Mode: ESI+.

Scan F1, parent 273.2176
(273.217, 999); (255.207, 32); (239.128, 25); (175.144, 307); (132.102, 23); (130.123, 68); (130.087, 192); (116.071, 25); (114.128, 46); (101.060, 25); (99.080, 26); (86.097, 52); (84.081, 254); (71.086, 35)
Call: Likely formula C14H28N2O3 ([M+H]+, ion C14H29N2O3+). Confidence 0.89. It comes off at 133 s.
Possible structures for C14H28N2O3 [M+H]+ (probability): 16% CCCCCC(=O)NC(CCCCN(C)C)C(=O)O (in silico); 5% Lys-C8:0, CCCCCCCC(=O)NC(CCCCN)C(=O)O; 79% none of these
Fragment ions: m/z 273.217 C14H29N2O3+ precursor; m/z 255.207 C14H27N2O2+; m/z 175.144 C8H19N2O2+; m/z 132.102 C6H14NO2+; m/z 130.123 C7H16NO+; m/z 130.087 C6H12NO2+; m/z 116.071 C5H10NO2+; m/z 114.128 C7H16N+; m/z 101.060 C5H9O2+; m/z 99.080 C6H11O+; m/z 86.097 C5H12N+; m/z 84.081 C5H10N+; m/z 71.086 C5H11+

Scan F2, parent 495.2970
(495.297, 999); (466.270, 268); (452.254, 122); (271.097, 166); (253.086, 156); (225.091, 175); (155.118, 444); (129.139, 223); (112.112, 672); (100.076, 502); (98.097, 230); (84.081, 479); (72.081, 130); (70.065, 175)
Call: Likely formula C28H38N4O4 ([M+H]+, ion C28H39N4O4+). Confidence 0.94. It comes off at 148 s.
Possible structures for C28H38N4O4 [M+H]+ (probability): 17% O=C1CC2NCCCNCCCCN(CCCN1)C(=O)CCc1ccc(O)c(c1)Oc1ccc2cc1 (in silico); 3% O=C1CC2NCCCNCCCCN(CCCN1)C(=O)C(Cc1ccc(O)cc1)c1cc2ccc1O (in silico); 80% none of these
Fragment ions: m/z 495.297 C28H39N4O4+ precursor; m/z 466.270 C27H36N3O4+; m/z 452.254 C26H34N3O4+; m/z 271.097 C16H15O4+; m/z 253.086 C16H13O3+; m/z 225.091 C15H13O2+; m/z 155.118 C8H15N2O+; m/z 129.139 C7H17N2+; m/z 112.112 C7H14N+; m/z 100.076 C5H10NO+; m/z 98.097 C6H12N+; m/z 84.081 C5H10N+; m/z 72.081 C4H10N+; m/z 70.065 C4H8N+

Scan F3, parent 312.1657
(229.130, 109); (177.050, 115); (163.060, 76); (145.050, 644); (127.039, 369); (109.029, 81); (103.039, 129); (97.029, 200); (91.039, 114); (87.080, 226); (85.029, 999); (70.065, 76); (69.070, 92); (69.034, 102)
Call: Likely formula C12H22O8 ([M+NH4]+, ion C12H26NO8+). Confidence 0.96. It comes off at 108 s.
Fragment ions: m/z 163.060 C6H11O5+; m/z 145.050 C6H9O4+; m/z 127.039 C6H7O3+; m/z 109.029 C6H5O2+; m/z 103.039 C4H7O3+; m/z 97.029 C5H5O2+; m/z 91.039 C3H7O3+; m/z 87.080 C5H11O+; m/z 85.029 C4H5O2+; m/z 69.070 C5H9+; m/z 69.034 C4H5O+

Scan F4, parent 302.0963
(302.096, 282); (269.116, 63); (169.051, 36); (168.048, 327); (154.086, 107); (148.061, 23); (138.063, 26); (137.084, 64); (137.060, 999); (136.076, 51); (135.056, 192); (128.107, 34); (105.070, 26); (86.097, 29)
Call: Likely formula C15H15N3O2S ([M+H]+, ion C15H16N3O2S+). Confidence 0.95. It comes off at 125 s.
Possible structures for C15H15N3O2S [M+H]+ (probability): 34% Cc1c[nH]c(CSc2nc3ccc(O)cc3[nH]2)c(C)c1=O; 6% COc1ccnc(CSc2nc3ccc(O)cc3[nH]2)c1C (in silico); 60% none of these
Fragment ions: m/z 302.096 C15H16N3O2S+ precursor; m/z 168.048 C8H10NOS+; m/z 154.086 C8H12NO2+; m/z 137.060 C8H9O2+; m/z 136.076 C8H10NO+; m/z 135.056 C7H7N2O+

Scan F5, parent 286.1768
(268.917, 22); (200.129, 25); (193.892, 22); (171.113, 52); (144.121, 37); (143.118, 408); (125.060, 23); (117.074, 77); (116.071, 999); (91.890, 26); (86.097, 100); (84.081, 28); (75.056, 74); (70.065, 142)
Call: Level 3: related to the [M+H]+ ion of Valylproline, CC(C)C(N)C(=O)N1CCCC1C(=O)O, with +C3H5NO (+71.0371 Da). So [M+H]+ of C13H23N3O4. The formula is firmer than the structure. It comes off at 108 s.
Fragment ions: m/z 143.118 C7H15N2O+; m/z 116.071 C5H10NO2+; m/z 86.097 C5H12N+; m/z 84.081 C5H10N+; m/z 70.065 C4H8N+

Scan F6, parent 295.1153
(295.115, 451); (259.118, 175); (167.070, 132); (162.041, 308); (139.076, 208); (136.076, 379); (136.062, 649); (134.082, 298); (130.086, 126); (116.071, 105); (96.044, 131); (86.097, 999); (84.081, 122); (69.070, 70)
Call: Likely formula C11H14N6O4 ([M+H]+, ion C11H15N6O4+). Confidence 0.75. It comes off at 128 s.
Fragment ions: m/z 295.115 C11H15N6O4+ precursor; m/z 162.041 C6H4N5O+; m/z 136.076 C8H10NO+; m/z 136.062 C5H6N5+; m/z 134.082 C5H12NO3+; m/z 130.086 C6H12NO2+; m/z 116.071 C5H10NO2+; m/z 96.044 C5H6NO+; m/z 86.097 C5H12N+; m/z 84.081 C5H10N+; m/z 69.070 C5H9+

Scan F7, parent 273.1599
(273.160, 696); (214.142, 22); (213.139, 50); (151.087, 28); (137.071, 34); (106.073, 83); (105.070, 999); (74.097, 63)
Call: Ion formula probably C16H21N2O2+. Confidence 0.83. It comes off at 106 s.
Fragment ions: m/z 273.160 C16H21N2O2+ precursor; m/z 213.139 C14H17N2+; m/z 105.070 C8H9+; m/z 74.097 C4H12N+

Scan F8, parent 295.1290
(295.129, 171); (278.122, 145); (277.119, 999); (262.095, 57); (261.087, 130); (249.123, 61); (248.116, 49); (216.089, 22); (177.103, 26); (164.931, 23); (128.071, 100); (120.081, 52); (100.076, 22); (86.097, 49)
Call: Ion formula probably C14H19N2O5+. Confidence 0.80. It comes off at 73 s.
Fragment ions: m/z 295.129 C14H19N2O5+ precursor; m/z 277.119 C14H17N2O4+; m/z 261.087 C13H13N2O4+; m/z 249.123 C13H17N2O3+; m/z 128.071 C6H10NO2+; m/z 120.081 C8H10N+; m/z 86.097 C5H12N+

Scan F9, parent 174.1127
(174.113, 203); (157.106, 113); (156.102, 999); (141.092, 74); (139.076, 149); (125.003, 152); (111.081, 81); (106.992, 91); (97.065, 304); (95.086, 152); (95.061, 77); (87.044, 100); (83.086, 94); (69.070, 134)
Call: No annotation. It comes off at 105 s.

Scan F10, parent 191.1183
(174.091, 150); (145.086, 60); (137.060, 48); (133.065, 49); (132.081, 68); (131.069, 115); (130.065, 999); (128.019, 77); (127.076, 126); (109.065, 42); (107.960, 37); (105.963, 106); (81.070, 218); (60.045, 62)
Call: Composition C11H15N2O+; not identified further. Confidence 0.95. It comes off at 88 s.
Fragment ions: m/z 174.091 C11H12NO+; m/z 133.065 C9H9O+; m/z 132.081 C9H10N+; m/z 130.065 C9H8N+; m/z 109.065 C7H9O+; m/z 81.070 C6H9+; m/z 60.045 C2H6NO+

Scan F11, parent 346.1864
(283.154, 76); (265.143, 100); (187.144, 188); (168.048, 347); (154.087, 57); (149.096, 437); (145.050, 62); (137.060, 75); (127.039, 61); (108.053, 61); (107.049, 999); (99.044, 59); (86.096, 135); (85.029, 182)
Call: Likely formula C16H24O7 ([M+NH4]+, ion C16H28NO7+). Confidence 0.94. It comes off at 152 s.
Possible structures for C16H24O7 [M+NH4]+ (probability): 42% Rhododendrin, CC(CCc1ccc(O)cc1)OC1OC(CO)C(O)C(O)C1O; 18% CC(O)CCc1ccc(OC2OC(CO)C(O)C(O)C2O)cc1; 40% none of these
Fragment ions: m/z 283.154 C15H23O5+; m/z 265.143 C15H21O4+; m/z 154.087 C8H12NO2+; m/z 149.096 C10H13O+; m/z 145.050 C6H9O4+; m/z 137.060 C8H9O2+; m/z 127.039 C6H7O3+; m/z 107.049 C7H7O+; m/z 99.044 C5H7O2+; m/z 85.029 C4H5O2+

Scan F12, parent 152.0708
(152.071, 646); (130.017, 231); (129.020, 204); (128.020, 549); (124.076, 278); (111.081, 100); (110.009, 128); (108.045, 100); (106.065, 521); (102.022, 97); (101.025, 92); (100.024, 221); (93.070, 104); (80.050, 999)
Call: Composition C8H10NO2+; not identified further. May be an in-source fragment. Confidence 0.98. It comes off at 96 s.
Fragment ions: m/z 152.071 C8H10NO2+ precursor; m/z 124.076 C7H10NO+; m/z 108.045 C6H6NO+; m/z 106.065 C7H8N+; m/z 93.070 C7H9+; m/z 80.050 C5H6N+

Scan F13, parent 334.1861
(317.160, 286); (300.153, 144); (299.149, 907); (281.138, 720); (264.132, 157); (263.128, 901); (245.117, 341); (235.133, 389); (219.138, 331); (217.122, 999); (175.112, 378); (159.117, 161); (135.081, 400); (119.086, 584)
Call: Composition C15H28NO7+; not identified further. Confidence 0.99. It comes off at 110 s.
Fragment ions: m/z 317.160 C15H25O7+; m/z 299.149 C15H23O6+; m/z 281.138 C15H21O5+; m/z 263.128 C15H19O4+; m/z 245.117 C15H17O3+; m/z 235.133 C14H19O3+; m/z 219.138 C14H19O2+; m/z 217.122 C14H17O2+; m/z 175.112 C12H15O+; m/z 159.117 C12H15+; m/z 135.081 C9H11O+; m/z 119.086 C9H11+

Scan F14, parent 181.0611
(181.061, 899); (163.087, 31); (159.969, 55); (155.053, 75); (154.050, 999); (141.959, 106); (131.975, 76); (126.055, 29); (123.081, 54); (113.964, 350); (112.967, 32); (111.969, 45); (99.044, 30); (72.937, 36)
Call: Likely formula C8H8N2O3 ([M+H]+, ion C8H9N2O3+). Confidence 0.92. It comes off at 126 s.
Possible structures for C8H8N2O3 [M+H]+ (probability): 7% 6-carbamoyl-2-methylpyridine-3-carboxylic acid, Cc1nc(C(N)=O)ccc1C(=O)O; 5% Cc1cc(C(=O)O)cc(C(N)=O)n1 (in silico); 3% 2-(6-carbamoyl-3-pyridinyl)acetic acid, NC(=O)c1ccc(CC(=O)O)cn1; 85% none of these
Fragment ions: m/z 181.061 C8H9N2O3+ precursor; m/z 154.050 C7H8NO3+

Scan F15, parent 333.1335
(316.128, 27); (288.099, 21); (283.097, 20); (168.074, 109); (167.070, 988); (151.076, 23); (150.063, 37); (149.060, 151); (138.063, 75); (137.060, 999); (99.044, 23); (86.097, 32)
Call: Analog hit: Epiafzelechin Trimethyl Ether | COc1ccc(C2Oc3cc(OC)cc(OC)c3CC2O)cc1 | [M+H]+ | delta +15.9949 | +O. Ion C18H21O6+, neutral C18H20O6. Treat the relationship as a lead only. It comes off at 121 s.
Fragment ions: m/z 167.070 C9H11O3+; m/z 151.076 C9H11O2+; m/z 137.060 C8H9O2+

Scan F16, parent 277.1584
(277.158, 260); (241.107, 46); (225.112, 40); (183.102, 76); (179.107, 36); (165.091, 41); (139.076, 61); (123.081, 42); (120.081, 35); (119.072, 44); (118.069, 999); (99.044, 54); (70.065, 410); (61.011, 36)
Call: Likely formula C12H24N2O3S ([M+H]+, ion C12H25N2O3S+). Likely class: Carboxylic acids and derivatives. Confidence 0.93. It comes off at 132 s.
Fragment ions: m/z 277.158 C12H25N2O3S+ precursor; m/z 183.102 C10H15O3+; m/z 165.091 C10H13O2+; m/z 139.076 C8H11O2+; m/z 123.081 C8H11O+; m/z 118.069 C5H12NS+; m/z 99.044 C5H7O2+; m/z 70.065 C4H8N+

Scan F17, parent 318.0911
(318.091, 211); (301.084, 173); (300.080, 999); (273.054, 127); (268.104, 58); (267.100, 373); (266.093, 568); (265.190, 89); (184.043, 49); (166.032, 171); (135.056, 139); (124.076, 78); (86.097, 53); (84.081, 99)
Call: Best formula C15H15N3O3S as [M+H]+; not identified further. It comes off at 78 s.
Fragment ions: m/z 318.091 C15H16N3O3S+ precursor; m/z 300.080 C15H14N3O2S+; m/z 267.100 C15H13N3O2+•; m/z 266.093 C15H12N3O2+; m/z 184.043 C8H10NO2S+; m/z 166.032 C8H8NOS+; m/z 135.056 C7H7N2O+; m/z 124.076 C7H10NO+; m/z 84.081 C5H10N+

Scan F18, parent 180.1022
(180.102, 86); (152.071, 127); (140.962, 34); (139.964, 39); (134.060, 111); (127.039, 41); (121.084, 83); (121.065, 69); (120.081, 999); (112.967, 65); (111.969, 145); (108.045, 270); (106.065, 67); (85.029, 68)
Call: Methyl l-phenylalaninate, COC(=O)C(N)Cc1ccccc1; C10H13NO2, [M+H]+. No standard was run. Confidence 0.91. It comes off at 96 s.
Possible structures for C10H13NO2 [M+H]+ (probability): 91% Methyl l-phenylalaninate, COC(=O)C(N)Cc1ccccc1; 9% none of these
Fragment ions: m/z 180.102 C10H14NO2+ precursor; m/z 152.071 C8H10NO2+; m/z 134.060 C8H8NO+; m/z 121.065 C8H9O+; m/z 120.081 C8H10N+ phenylalanine immonium; m/z 108.045 C6H6NO+; m/z 106.065 C7H8N+; m/z 85.029 C4H5O2+

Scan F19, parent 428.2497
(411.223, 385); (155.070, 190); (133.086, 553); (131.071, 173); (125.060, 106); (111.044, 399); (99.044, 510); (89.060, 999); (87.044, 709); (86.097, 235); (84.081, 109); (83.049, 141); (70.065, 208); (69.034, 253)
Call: Composition C18H38NO10+; not identified further. Confidence 0.94. It comes off at 143 s.
Fragment ions: m/z 411.223 C18H35O10+; m/z 155.070 C8H11O3+; m/z 133.086 C6H13O3+; m/z 131.071 C6H11O3+; m/z 125.060 C7H9O2+; m/z 111.044 C6H7O2+; m/z 99.044 C5H7O2+; m/z 89.060 C4H9O2+; m/z 87.044 C4H7O2+; m/z 83.049 C5H7O+; m/z 69.034 C4H5O+

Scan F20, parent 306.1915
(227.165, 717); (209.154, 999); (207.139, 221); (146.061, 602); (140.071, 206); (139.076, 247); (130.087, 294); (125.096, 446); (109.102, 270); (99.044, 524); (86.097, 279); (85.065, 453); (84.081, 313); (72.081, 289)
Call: Composition C14H28NO6+; not identified further. Confidence 1.00. It comes off at 116 s.
Fragment ions: m/z 227.165 C13H23O3+; m/z 209.154 C13H21O2+; m/z 207.139 C13H19O2+; m/z 139.076 C8H11O2+; m/z 125.096 C8H13O+; m/z 109.102 C8H13+; m/z 99.044 C5H7O2+; m/z 85.065 C5H9O+

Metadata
Sample origin: Homo sapiens
Mass spectrometer: Q Exactive
Study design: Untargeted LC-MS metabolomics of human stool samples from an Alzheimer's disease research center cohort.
Material: stool
Study: U19 Stanford ADRC Samples
Accession: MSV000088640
